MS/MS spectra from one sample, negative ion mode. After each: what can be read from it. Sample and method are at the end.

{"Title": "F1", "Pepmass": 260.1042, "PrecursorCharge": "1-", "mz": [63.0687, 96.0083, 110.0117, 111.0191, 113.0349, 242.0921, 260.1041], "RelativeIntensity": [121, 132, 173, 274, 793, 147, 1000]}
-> Tentative composition C13H14N3O3-. (p = 0.70). It comes off at 0.9 min. CE 57.
Peaks:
- 96.0083 = C4H2NO2- (C9H12N2O lost)
- 111.0191 = C4H3N2O2- (C9H11NO lost)
- 113.0349 = C4H5N2O2- (C9H9NO lost)
- 242.0921 = C13H12N3O2- (H2O lost)
- 260.1041 = C13H14N3O3- precursor

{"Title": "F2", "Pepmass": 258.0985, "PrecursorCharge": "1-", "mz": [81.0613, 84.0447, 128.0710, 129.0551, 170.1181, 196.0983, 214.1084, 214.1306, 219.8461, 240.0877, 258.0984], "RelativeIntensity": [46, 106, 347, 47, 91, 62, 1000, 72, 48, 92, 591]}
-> Tentative composition C11H16NO6-. (p = 0.52). It comes off at 1.3 min. CE 57.
Possible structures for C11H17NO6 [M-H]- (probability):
- 2-(oxane-2-carbonylamino)pentanedioic acid, O=C(O)CCC(NC(=O)C1CCCCO1)C(=O)O 5%
- O=C(O)CCC(C(=O)O)N1CCCCC1C(=O)O (in silico) 4%
- 2-[(2-methyloxolane-2-carbonyl)amino]pentanedioic acid, CC1(C(=O)NC(CCC(=O)O)C(=O)O)CCCO1 4%
- other 87%
Peaks:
- 84.0447 = C4H6NO- (C7H10O5 lost)
- 128.0710 = C6H10NO2- (C5H6O4 lost)
- 129.0551 = C6H9O3- (C5H7NO3 lost)
- 170.1181 = C9H16NO2- (C2O4 lost)
- 196.0983 = C10H14NO3- (CH2O3 lost)
- 214.1084 = C10H16NO4- (CO2 lost)
- 240.0877 = C11H14NO5- (H2O lost)
- 258.0984 = C11H16NO6- precursor

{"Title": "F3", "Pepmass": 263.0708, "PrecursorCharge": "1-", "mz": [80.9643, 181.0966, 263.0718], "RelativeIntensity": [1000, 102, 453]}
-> Ion C9H15N2O5S-, likely [M-H]- of C9H16N2O5S; structure open. Likely class: Carboxylic acids and derivatives. (p = 0.99). It comes off at 1.6 min. CE 57.
Peaks:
- 80.9643 = HO3S- (C9H14N2O2 lost)
- 181.0966 = C9H13N2O2- (H2O3S lost)
- 263.0718 = C9H15N2O5S- precursor

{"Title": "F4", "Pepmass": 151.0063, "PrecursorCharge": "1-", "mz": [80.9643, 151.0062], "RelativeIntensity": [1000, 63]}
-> Ion C4H7O4S-, likely [M-H]- of C4H8O4S; structure open. (p = 0.91). It comes off at 1.6 min. CE 57.
Possible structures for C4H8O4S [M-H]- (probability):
- 3-oxobutane-1-sulfonic acid, CC(=O)CCS(=O)(=O)O 8%
- 1-hydroxy-2-methylprop-2-ene-1-sulfonic acid, C=C(C)C(O)S(=O)(=O)O 6%
- 1-hydroxybut-2-ene-1-sulfonic acid, CC=CC(O)S(=O)(=O)O 3%
- other 83%
Peaks:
- 80.9643 = HO3S- (C4H6O lost)
- 151.0062 = C4H7O4S- precursor

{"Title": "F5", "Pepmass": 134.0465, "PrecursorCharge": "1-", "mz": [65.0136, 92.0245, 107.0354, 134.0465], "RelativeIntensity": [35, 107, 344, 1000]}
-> C5H5N5, seen as [M-H]-; assigned to Adenine, Nc1nc[nH]c2ncnc1-2. (p = 0.95). It comes off at 1.7 min. CE 57.
Possible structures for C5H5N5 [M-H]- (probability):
- Adenine, Nc1nc[nH]c2ncnc1-2 95%
- other 5%
Peaks:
- 65.0136 = C3HN2- (C2H3N3 lost)
- 92.0245 = C4H2N3- (CH2N2 lost)
- 107.0354 = C4H3N4- (HCN lost)
- 134.0465 = C5H4N5- precursor

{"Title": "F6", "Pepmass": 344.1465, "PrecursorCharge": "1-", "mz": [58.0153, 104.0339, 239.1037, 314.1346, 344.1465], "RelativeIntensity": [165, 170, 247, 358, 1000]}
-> The ion is C14H22N3O7-. This ion alone may not settle the call. (p = 0.98). It comes off at 2.2 min. CE 57.
Peaks:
- 104.0339 = C3H6NO3-
- 239.1037 = C11H15N2O4- (C3H7NO3 lost)
- 314.1346 = C13H20N3O6- (CH2O lost)
- 344.1465 = C14H22N3O7- precursor

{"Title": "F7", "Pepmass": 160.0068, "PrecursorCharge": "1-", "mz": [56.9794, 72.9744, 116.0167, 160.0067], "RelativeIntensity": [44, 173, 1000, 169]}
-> Ion C5H6NO3S-, likely [M-H]- of C5H7NO3S; structure open. (p = 0.99). It comes off at 2.2 min. CE 57.
Possible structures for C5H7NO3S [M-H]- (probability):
- 5-oxothiomorpholine-3-carboxylic acid, O=C1CSCC(C(=O)O)N1 14%
- 3-sulfanylidenemorpholine-2-carboxylic acid, O=C(O)C1OCCNC1=S 3%
- other 83%
Peaks:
- 56.9794 = C2HS- (C3H5NO3 lost)
- 72.9744 = C2HOS- (C3H5NO2 lost)
- 116.0167 = C4H6NOS- (CO2 lost)
- 160.0067 = C5H6NO3S- precursor

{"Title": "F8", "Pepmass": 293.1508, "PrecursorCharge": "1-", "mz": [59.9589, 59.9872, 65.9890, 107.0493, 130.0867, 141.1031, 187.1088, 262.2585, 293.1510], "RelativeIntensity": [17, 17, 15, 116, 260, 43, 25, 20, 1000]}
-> Tentative composition C15H21N2O4-. Likely class: Carboxylic acids and derivatives. (p = 0.76). It comes off at 2.2 min. CE 57.
Possible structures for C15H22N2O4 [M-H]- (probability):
- H-Tyr-Leu-OH, CC(C)CC(NC(=O)C(N)Cc1ccc(O)cc1)C(=O)O 12%
- H-Tyr-Ile-OH, CCC(C)C(NC(=O)C(N)Cc1ccc(O)cc1)C(=O)O 6%
- other 82%
Peaks:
- 107.0493 = C7H7O- (C8H14N2O3 lost)
- 130.0867 = C6H12NO2- (C9H9NO2 lost)
- 141.1031 = C7H13N2O- (C8H8O3 lost)
- 187.1088 = C8H15N2O3- (C7H6O lost)
- 293.1510 = C15H21N2O4- precursor

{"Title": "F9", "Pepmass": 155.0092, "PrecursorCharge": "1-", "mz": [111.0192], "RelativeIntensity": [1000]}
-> Ion C5H3N2O4-, likely [M-H]- of C5H4N2O4; structure open. (p = 0.97). It comes off at 2.5 min. CE 57.
Possible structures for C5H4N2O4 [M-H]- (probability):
- Orotic acid, O=C(O)c1cc(O)nc(O)n1 16%
- 2,4-dihydroxypyrimidine-5-carboxylic acid, O=C(O)c1c[nH]c(=O)[nH]c1=O 4%
- 1H-pyrazole-3,5-dicarboxylic acid, O=C(O)c1cc(C(=O)O)[nH]n1 3%
- other 77%
Peaks:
- 111.0192 = C4H3N2O2- (CO2 lost)

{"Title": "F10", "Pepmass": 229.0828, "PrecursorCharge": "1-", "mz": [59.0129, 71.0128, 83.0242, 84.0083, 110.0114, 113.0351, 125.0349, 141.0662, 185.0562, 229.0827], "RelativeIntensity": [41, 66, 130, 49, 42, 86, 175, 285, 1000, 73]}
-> Ion C9H13N2O5-, likely [M-H]- of C9H14N2O5; structure open. (p = 0.99). It comes off at 2.5 min. CE 57.
Possible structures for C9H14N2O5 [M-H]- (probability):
- CC(O)C1NC(=O)C(CCC(=O)O)NC1=O (in silico) 22%
- other 78%
Peaks:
- 59.0129 = C2H3O2- (C7H10N2O3 lost)
- 71.0128 = C3H3O2- (C6H10N2O3 lost)
- 83.0242 = C3H3N2O- (C6H10O4 lost)
- 84.0083 = C3H2NO2- (C6H11NO3 lost)
- 113.0351 = C4H5N2O2- (C5H8O3 lost)
- 125.0349 = C5H5N2O2- (C4H8O3 lost)
- 141.0662 = C6H9N2O2- (C3H4O3 lost)
- 185.0562 = C7H9N2O4- (C2H4O lost)
- 229.0827 = C9H13N2O5- precursor

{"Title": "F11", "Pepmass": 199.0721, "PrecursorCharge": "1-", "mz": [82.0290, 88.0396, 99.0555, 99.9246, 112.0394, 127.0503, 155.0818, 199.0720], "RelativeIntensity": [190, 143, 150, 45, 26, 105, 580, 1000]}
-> The ion is C8H11N2O4-. Likely class: Carboxylic acids and derivatives. (p = 1.00). It comes off at 2.5 min. CE 57.
Peaks:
- 82.0290 = C4H4NO- (C4H7NO3 lost)
- 88.0396 = C3H6NO2- (C5H5NO2 lost)
- 99.0555 = C4H7N2O- (C4H4O3 lost)
- 112.0394 = C5H6NO2- (C3H5NO2 lost)
- 127.0503 = C5H7N2O2- (C3H4O2 lost)
- 155.0818 = C7H11N2O2- (CO2 lost)
- 199.0720 = C8H11N2O4- precursor

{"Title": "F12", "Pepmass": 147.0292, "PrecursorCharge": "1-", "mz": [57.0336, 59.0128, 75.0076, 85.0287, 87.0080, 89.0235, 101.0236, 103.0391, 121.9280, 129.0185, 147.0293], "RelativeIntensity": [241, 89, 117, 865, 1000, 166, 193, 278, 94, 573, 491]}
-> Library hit: Citramalic acid; C5H8O5; [M-H]-; CC(O)(CC(=O)O)C(=O)O. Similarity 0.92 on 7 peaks. It comes off at 2.6 min. CE 57.
Peaks:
- 57.0336 = C3H5O- (C2H2O4 lost)
- 59.0128 = C2H3O2- acetate or sugar cross-ring ion
- 85.0287 = C4H5O2- (CH2O3 lost)
- 87.0080 = C3H3O3- (C2H4O2 lost)
- 101.0236 = C4H5O3- (CH2O2 lost)
- 103.0391 = C4H7O3- (CO2 lost)
- 129.0185 = C5H5O4- (H2O lost)
- 147.0293 = C5H7O5- precursor

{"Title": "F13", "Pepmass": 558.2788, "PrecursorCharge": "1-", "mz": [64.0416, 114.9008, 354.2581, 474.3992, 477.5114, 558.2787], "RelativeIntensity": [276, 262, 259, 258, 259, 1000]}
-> Unknown. It comes off at 2.8 min. CE 57.

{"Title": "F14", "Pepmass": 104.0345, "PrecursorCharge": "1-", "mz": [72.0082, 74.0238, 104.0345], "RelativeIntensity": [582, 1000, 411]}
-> Ion C3H6NO3-, likely [M-H]- of C3H7NO3; structure open. (p = 0.92). It comes off at 2.8 min. CE 57.
Possible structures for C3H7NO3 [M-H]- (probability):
- SERINE, NC(CO)C(=O)O 48%
- 2,3-dihydroxypropanamide, NC(=O)C(O)CO 12%
- other 40%
Peaks:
- 72.0082 = C2H2NO2- (CH4O lost)
- 74.0238 = C2H4NO2- (CH2O lost)
- 104.0345 = C3H6NO3- precursor

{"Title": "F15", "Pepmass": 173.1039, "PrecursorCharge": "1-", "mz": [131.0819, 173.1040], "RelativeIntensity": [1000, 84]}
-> C6H14N4O2, seen as [M-H]-; assigned to Arginine, NC(N)=NCCCC(N)C(=O)O. Likely class: Carboxylic acids and derivatives. (p = 0.92). It comes off at 2.9 min. CE 57.
Possible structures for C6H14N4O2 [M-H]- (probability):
- Arginine, NC(N)=NCCCC(N)C(=O)O 92%
- other 8%
Peaks:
- 131.0819 = C5H11N2O2- (CH2N2 lost)
- 173.1040 = C6H13N4O2- precursor

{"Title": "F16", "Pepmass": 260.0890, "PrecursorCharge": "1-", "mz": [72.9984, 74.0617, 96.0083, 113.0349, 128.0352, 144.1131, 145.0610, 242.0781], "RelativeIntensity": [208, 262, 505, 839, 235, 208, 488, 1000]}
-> Ion C9H14N3O6-, likely [M-H]- of C9H15N3O6; structure open. Likely class: Carboxylic acids and derivatives. (p = 0.98). It comes off at 3.0 min. CE 57.
Possible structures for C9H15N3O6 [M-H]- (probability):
- aspartylglutamine, NC(=O)CCC(NC(=O)C(N)CC(=O)O)C(=O)O 45%
- Asn-Glu, NC(=O)CC(N)C(=O)NC(CCC(=O)O)C(=O)O 5%
- glu-asn, NC(=O)CC(NC(=O)C(N)CCC(=O)O)C(=O)O 4%
- gamma-Glutamylasparagine, NC(=O)CC(NC(=O)CCC(N)C(=O)O)C(=O)O 4%
- other 42%
Peaks:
- 74.0617 = C3H8NO- (C6H6N2O5 lost)
- 96.0083 = C4H2NO2- (C5H12N2O4 lost)
- 113.0349 = C4H5N2O2- (C5H9NO4 lost)
- 128.0352 = C5H6NO3- (C4H8N2O3 lost)
- 144.1131 = C6H14N3O- (C3O5 lost)
- 145.0610 = C5H9N2O3- (C4H5NO3 lost)
- 242.0781 = C9H12N3O5- (H2O lost)

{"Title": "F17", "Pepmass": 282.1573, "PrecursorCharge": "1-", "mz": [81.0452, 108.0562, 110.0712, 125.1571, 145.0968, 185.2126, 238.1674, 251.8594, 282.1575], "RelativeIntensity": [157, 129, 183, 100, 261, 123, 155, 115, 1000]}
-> Ion C12H20N5O3-, likely [M-H]- of C12H21N5O3; structure open. Likely class: Carboxylic acids and derivatives. (p = 0.95). It comes off at 3.1 min. CE 57.
Possible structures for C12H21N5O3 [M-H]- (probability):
- Histidinyl-Lysine, NCCCCC(NC(=O)C(N)Cc1c[nH]cn1)C(=O)O 18%
- lysylhistidine, NCCCCC(N)C(=O)NC(Cc1cnc[nH]1)C(=O)O 4%
- other 78%
Peaks:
- 81.0452 = C4H5N2-
- 108.0562 = C5H6N3- (C7H14N2O3 lost)
- 110.0712 = C5H8N3- (C7H12N2O3 lost)
- 145.0968 = C6H13N2O2- (C6H7N3O lost)
- 238.1674 = C11H20N5O- (CO2 lost)
- 282.1575 = C12H20N5O3- precursor

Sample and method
MS platform: Thermo Q Exactive HF hybrid Orbitrap
Run type: medium control
Treatment: Quetiapinefumarate
Material: bacterial growth medium
Medium: Brain Heart Infusion
Dose: 20 µM
This injection: sample source: bacterial growth media
Data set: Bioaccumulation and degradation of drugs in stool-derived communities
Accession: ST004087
